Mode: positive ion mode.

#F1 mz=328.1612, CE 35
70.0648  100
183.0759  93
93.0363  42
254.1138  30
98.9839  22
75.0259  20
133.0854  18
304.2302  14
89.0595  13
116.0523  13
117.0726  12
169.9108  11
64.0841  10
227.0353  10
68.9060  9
Composition C13H22N5O5+; not identified further. This ion alone may not settle the call. Estimated probability 0.91. RT = 392 s.
Fragment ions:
- 70.0648 = C4H8N+
- 89.0595 = C4H9O2+
- 133.0854 = C6H13O3+
- 183.0759 = C8H11N2O3+

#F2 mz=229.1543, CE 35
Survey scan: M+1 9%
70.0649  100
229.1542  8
Composition C11H21N2O3+; not identified further. Estimated probability 0.90. RT = 392 s.
Fragment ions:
- 70.0649 = C4H8N+
- 229.1542 = C11H21N2O3+ (precursor)
Ranked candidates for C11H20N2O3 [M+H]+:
- Pro-ile, CCC(C)C(NC(=O)C1CCCN1)C(=O)O (0.22)
- not listed (0.78)

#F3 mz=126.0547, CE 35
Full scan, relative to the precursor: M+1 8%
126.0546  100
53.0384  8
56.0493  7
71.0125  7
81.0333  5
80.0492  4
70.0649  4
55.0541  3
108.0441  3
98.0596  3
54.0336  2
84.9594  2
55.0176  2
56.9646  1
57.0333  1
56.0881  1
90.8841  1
Ion C6H8NO2+, likely [M+H]+ of C6H7NO2; structure open. Estimated probability 0.98. RT = 392 s.
Fragment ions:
- 53.0384 = C4H5+ (loss of C2H3NO2)
- 54.0336 = C3H4N+ (loss of C3H4O2)
- 55.0176 = C3H3O+ (loss of C3H5NO)
- 55.0541 = C4H7+ (loss of C2HNO2)
- 56.0493 = C3H6N+ (loss of C3H2O2)
- 57.0333 = C3H5O+ (loss of C3H3NO)
- 70.0649 = C4H8N+ (loss of C2O2)
- 71.0125 = C3H3O2+ (loss of C3H5N)
- 80.0492 = C5H6N+ (loss of CH2O2)
- 81.0333 = C5H5O+ (loss of CH3NO)
- 98.0596 = C5H8NO+ (loss of CO)
- 108.0441 = C6H6NO+ (loss of H2O)
- 126.0546 = C6H8NO2+ (precursor)
Ranked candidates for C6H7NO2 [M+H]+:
- 2-methyl-4H-1,4-oxazepin-5-one, CC1=CNC(=O)C=CO1 (0.06)
- Cc1occc(=O)c1N (in silico) (0.04)
- Cc1c(N)occc1=O (in silico) (0.03)
- not listed (0.87)

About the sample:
Acquired on: Obitrap ID-X Tribrid
Sample: method: HILIC, positive ESI, metabolomics; run type: pooled QC; material: Bone
Data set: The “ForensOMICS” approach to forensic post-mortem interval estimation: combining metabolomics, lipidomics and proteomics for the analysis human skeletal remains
